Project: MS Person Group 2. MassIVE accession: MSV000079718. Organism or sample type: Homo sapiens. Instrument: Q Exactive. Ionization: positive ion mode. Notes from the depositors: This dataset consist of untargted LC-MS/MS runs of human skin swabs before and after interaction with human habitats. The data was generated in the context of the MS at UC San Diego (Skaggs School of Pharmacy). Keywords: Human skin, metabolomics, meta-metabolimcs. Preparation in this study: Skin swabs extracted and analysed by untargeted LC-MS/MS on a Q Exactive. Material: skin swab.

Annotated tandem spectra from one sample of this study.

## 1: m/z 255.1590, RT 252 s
95.086	10	C7H11+ (C7H12O4 lost)
109.101	20	C8H13+ (C6H10O4 lost)
139.075	13	C8H11O2+ (C6H12O2 lost)
149.132	12	C11H17+ (C3H6O4 lost)
151.148	11	C11H19+ (C3H4O4 lost)
153.127	9	C10H17O+ (C4H6O3 lost)
181.122	10	C11H17O2+ (C3H6O2 lost)
195.138	100	C12H19O2+ (C2H4O2 lost)
196.141	17
255.158	11	C14H23O4+ precursor
Assignment: Ion formula C14H23O4+; adduct and structure open. Confidence 0.99.

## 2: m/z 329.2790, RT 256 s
84.081	100	C5H10N+
85.085	6
130.086	13	C6H12NO2+ (C12H25NO lost)
147.113	7	C6H15N2O2+ (C12H22O lost)
266.247	16	C17H32NO+ (CH5NO2 lost)
267.251	4
329.279	24	C18H37N2O3+ precursor
Assignment: Level 2: Lauroyl Lysine | C18H36N2O3 | [M+H]+ | CCCCCCCCCCCC(=O)NCCCCC(N)C(=O)O Could also be Lys-C12:0.

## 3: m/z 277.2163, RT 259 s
81.070	43	C6H9+ (C12H20O2 lost)
91.055	39	C7H7+ (C11H22O2 lost)
93.070	37	C7H9+ (C11H20O2 lost)
95.086	47	C7H11+ (C11H18O2 lost)
105.070	45	C8H9+ (C10H20O2 lost)
107.086	42	C8H11+ (C10H18O2 lost)
109.101	37	C8H13+ (C10H16O2 lost)
121.101	38	C9H13+ (C9H16O2 lost)
171.138	100	C10H19O2+ (C8H10 lost)
233.132	42
Assignment: Level 4: C18H29O2+.

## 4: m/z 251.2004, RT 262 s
81.070	100	C6H9+ (C10H18O2 lost)
93.070	92	C7H9+ (C9H18O2 lost)
95.086	100	C7H11+ (C9H16O2 lost)
97.029	51	C5H5O2+ (C11H22 lost)
107.086	92	C8H11+ (C8H16O2 lost)
109.101	68	C8H13+ (C8H14O2 lost)
121.103	63
133.103	69
235.173	50
251.200	64	C16H27O2+ precursor
Assignment: Ion formula C16H27O2+; adduct and structure open. Confidence 1.00.

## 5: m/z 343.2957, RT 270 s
240.232	100	C15H30NO+ (C4H9NO2 lost)
241.235	20
254.247	10	C16H32NO+ (C3H7NO2 lost)
Assignment: Ion formula C19H39N2O3+; adduct and structure open. Confidence 1.00.
